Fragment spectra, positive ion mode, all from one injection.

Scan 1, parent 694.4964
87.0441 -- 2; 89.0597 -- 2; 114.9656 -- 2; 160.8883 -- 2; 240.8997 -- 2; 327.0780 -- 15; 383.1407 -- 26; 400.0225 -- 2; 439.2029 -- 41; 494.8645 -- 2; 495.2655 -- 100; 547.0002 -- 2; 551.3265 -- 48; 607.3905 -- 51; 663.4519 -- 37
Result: Not annotated. Eluted at 10.8 min.

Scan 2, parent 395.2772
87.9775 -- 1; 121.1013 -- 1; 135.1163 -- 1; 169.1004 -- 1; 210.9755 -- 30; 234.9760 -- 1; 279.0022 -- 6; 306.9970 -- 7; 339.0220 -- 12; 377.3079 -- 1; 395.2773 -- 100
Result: No annotation. Eluted at 10.6 min.

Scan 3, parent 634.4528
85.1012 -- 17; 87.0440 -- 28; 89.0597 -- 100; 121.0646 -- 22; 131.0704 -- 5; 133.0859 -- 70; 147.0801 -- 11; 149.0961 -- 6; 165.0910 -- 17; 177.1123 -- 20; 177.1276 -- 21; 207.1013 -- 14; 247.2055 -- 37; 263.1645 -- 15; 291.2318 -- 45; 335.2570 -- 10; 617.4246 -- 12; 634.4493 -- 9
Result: Level 3: C33H60O10 | [M+NH4]+ | Nonoxynol-9 or isomer | CCCCCCCCCc1ccc(OCCOCCOCCOCCOCCOCCOCCOCCOCCO)cc1. Eluted at 10.7 min.
Peak formulas, by exact mass: m/z 85.1012 C6H13+; m/z 87.0440 C4H7O2+; m/z 89.0597 C4H9O2+; m/z 121.0646 C8H9O+; m/z 131.0704 C6H11O3+; m/z 133.0859 C6H13O3+; m/z 147.0801 C10H11O+; m/z 149.0961 C10H13O+; m/z 165.0910 C10H13O2+; m/z 177.1123 C8H17O4+; m/z 247.2055 C17H27O+; m/z 291.2318 C19H31O2+; m/z 335.2570 C21H35O3+; m/z 617.4246 C33H61O10+ (NH3 lost); m/z 634.4493 C33H64NO10+ precursor

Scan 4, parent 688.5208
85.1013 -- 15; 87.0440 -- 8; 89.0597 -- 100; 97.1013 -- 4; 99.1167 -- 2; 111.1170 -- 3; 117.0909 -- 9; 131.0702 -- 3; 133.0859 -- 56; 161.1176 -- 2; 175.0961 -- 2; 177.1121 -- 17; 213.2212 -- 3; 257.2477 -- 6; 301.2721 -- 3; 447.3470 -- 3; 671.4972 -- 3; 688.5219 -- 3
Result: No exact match. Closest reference: Polidocanol, CCCCCCCCCCCCOCCOCCOCCOCCOCCOCCOCCOCCOCCO ([M+NH4]+ 600.4681), shifted by +88.0524 (+C4H8O2). Likely C34H70O12, observed as [M+NH4]+. The scaffold is a hypothesis. Eluted at 10.8 min.
Peak formulas, by exact mass: m/z 85.1013 C6H13+; m/z 87.0440 C4H7O2+; m/z 89.0597 C4H9O2+; m/z 97.1013 C7H13+; m/z 99.1167 C7H15+; m/z 111.1170 C8H15+; m/z 117.0909 C6H13O2+; m/z 131.0702 C6H11O3+; m/z 133.0859 C6H13O3+; m/z 161.1176 C8H17O3+; m/z 175.0961 C8H15O4+; m/z 177.1121 C8H17O4+; m/z 213.2212 C14H29O+; m/z 257.2477 C16H33O2+; m/z 688.5219 C34H74NO12+ precursor

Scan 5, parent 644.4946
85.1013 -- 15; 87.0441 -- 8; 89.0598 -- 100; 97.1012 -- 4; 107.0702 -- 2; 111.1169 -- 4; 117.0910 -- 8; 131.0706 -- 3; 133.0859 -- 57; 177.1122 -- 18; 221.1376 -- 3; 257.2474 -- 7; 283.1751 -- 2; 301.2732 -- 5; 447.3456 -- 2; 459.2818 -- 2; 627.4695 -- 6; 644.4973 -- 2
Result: Level 3: related to the [M+NH4]+ ion of Polidocanol, CCCCCCCCCCCCOCCOCCOCCOCCOCCOCCOCCOCCOCCO, with +C2H4O (+44.0262 Da). So [M+NH4]+ of C32H66O11. Treat the relationship as a lead only. Eluted at 10.8 min.
Peak formulas, by exact mass: m/z 85.1013 C6H13+; m/z 87.0441 C4H7O2+; m/z 89.0598 C4H9O2+; m/z 97.1012 C7H13+; m/z 107.0702 C4H11O3+; m/z 111.1169 C8H15+; m/z 117.0910 C6H13O2+; m/z 131.0706 C6H11O3+; m/z 133.0859 C6H13O3+; m/z 177.1122 C8H17O4+; m/z 221.1376 C10H21O5+; m/z 257.2474 C16H33O2+; m/z 283.1751 C12H27O7+; m/z 301.2732 C18H37O3+; m/z 627.4695 C32H67O11+ (NH3 lost); m/z 644.4973 C32H70NO11+ precursor

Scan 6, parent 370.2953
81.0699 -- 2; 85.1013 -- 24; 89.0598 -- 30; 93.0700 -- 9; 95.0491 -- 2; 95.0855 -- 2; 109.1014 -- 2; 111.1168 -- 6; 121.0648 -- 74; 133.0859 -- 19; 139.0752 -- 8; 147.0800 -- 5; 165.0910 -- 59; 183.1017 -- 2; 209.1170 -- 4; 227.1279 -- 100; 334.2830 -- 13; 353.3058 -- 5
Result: Ion C21H40NO4+, likely [M+NH4]+ of C21H36O4; structure open. Likely class: Phenol ethers. (p = 0.99). Eluted at 10.7 min.
Peak formulas, by exact mass: m/z 85.1013 C6H13+; m/z 93.0700 C7H9+; m/z 111.1168 C8H15+; m/z 121.0648 C8H9O+; m/z 139.0752 C8H11O2+; m/z 147.0800 C10H11O+; m/z 165.0910 C10H13O2+; m/z 227.1279 C12H19O4+
Ranked candidates for C21H36O4 [M+NH4]+: CCCCCCC(C)(C)c1ccc(OCCOCCOCCO)cc1, p=29%; not listed, p=71%

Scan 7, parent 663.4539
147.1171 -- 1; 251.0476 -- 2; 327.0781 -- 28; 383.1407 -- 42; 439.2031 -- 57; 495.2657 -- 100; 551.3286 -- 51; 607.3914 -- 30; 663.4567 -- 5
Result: Tris(2,4-di-tert-butylphenyl)phosphate, C42H63O4P, [M+H]+, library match (level 2). SMILES CC(C)(C)c1ccc(OP(=O)(Oc2ccc(C(C)(C)C)cc2C(C)(C)C)Oc2ccc(C(C)(C)C)cc2C(C)(C)C)c(C(C)(C)C)c1. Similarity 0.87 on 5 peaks. Possibly an in-source product of scan 1. Eluted at 10.8 min.
Peak formulas, by exact mass: m/z 383.1407 C22H24O4P+; m/z 439.2031 C26H32O4P+; m/z 495.2657 C30H40O4P+; m/z 551.3286 C34H48O4P+; m/z 607.3914 C38H56O4P+ (C4H8 lost); m/z 663.4567 C42H64O4P+ precursor

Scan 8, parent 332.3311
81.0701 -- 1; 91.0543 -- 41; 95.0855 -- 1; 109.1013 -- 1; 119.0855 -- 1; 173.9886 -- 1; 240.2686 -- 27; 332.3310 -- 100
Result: Composition C23H42N+; not identified further. Likely class: Benzene and substituted derivatives. (p = 1.00). Eluted at 10.7 min.
Peak formulas, by exact mass: m/z 91.0543 C7H7+; m/z 240.2686 C16H34N+ (C7H8 lost); m/z 332.3310 C23H42N+ precursor

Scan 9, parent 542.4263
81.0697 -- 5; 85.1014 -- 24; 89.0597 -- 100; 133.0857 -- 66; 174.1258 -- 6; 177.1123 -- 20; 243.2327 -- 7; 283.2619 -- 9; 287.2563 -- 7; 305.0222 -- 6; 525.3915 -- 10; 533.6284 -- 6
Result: Ion C27H60NO9+, likely [M+NH4]+ of C27H56O9; structure open. Likely class: Organooxygen compounds. (p = 0.93). Eluted at 10.6 min.
Peak formulas, by exact mass: m/z 81.0697 C6H9+; m/z 85.1014 C6H13+; m/z 89.0597 C4H9O2+; m/z 133.0857 C6H13O3+; m/z 177.1123 C8H17O4+; m/z 243.2327 C15H31O2+

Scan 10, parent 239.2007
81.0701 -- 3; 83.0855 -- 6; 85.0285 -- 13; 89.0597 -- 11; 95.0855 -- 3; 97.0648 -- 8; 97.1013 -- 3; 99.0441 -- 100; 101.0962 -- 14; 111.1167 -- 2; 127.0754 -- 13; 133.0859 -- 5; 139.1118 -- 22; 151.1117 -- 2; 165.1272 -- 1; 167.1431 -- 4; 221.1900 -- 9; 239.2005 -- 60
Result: Composition C15H27O2+; not identified further. (p = 1.00). Eluted at 10.6 min.
Peak formulas, by exact mass: m/z 83.0855 C6H11+; m/z 85.0285 C4H5O2+; m/z 97.0648 C6H9O+; m/z 99.0441 C5H7O2+; m/z 101.0962 C6H13O+; m/z 127.0754 C7H11O2+; m/z 139.1118 C9H15O+; m/z 167.1431 C11H19O+ (C4H8O lost); m/z 221.1900 C15H25O+ (H2O lost); m/z 239.2005 C15H27O2+ precursor

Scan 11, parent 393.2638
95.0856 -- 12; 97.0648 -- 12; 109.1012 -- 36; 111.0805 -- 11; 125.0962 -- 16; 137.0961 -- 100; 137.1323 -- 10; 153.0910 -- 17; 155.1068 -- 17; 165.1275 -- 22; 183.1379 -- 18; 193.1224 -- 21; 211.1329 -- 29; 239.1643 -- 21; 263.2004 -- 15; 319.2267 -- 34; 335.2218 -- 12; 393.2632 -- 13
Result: Composition C23H37O5+; not identified further. (p = 1.00). Eluted at 10.7 min.
Peak formulas, by exact mass: m/z 95.0856 C7H11+; m/z 97.0648 C6H9O+; m/z 109.1012 C8H13+; m/z 111.0805 C7H11O+; m/z 125.0962 C8H13O+; m/z 137.0961 C9H13O+; m/z 137.1323 C10H17+; m/z 153.0910 C9H13O2+; m/z 155.1068 C9H15O2+; m/z 165.1275 C11H17O+; m/z 183.1379 C11H19O2+; m/z 193.1224 C12H17O2+; m/z 211.1329 C12H19O3+; m/z 239.1643 C14H23O3+; m/z 263.2004 C17H27O2+; m/z 319.2267 C20H31O3+ (C3H6O2 lost); m/z 335.2218 C20H31O4+ (C3H6O lost); m/z 393.2632 C23H37O5+ precursor

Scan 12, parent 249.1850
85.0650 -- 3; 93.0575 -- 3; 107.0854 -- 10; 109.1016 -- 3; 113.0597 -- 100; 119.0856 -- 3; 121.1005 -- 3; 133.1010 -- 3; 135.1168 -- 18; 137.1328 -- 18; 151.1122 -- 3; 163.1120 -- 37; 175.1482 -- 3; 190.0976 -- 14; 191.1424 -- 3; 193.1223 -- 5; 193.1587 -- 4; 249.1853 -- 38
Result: Composition C16H25O2+; not identified further. (p = 1.00). Eluted at 10.8 min.
Peak formulas, by exact mass: m/z 107.0854 C8H11+; m/z 113.0597 C6H9O2+; m/z 135.1168 C10H15+; m/z 137.1328 C10H17+; m/z 163.1120 C11H15O+ (C5H10O lost); m/z 193.1223 C12H17O2+ (C4H8 lost); m/z 193.1587 C13H21O+ (C3H4O lost); m/z 249.1853 C16H25O2+ precursor

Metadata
Source given for the study: environmental samples
Instrument: Q Exactive
Preparation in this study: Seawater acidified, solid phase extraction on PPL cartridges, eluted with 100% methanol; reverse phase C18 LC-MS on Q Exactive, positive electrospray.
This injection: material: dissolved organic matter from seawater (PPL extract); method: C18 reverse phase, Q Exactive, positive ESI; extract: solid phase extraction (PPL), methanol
Project: Lab ETNP 2017 and 2018
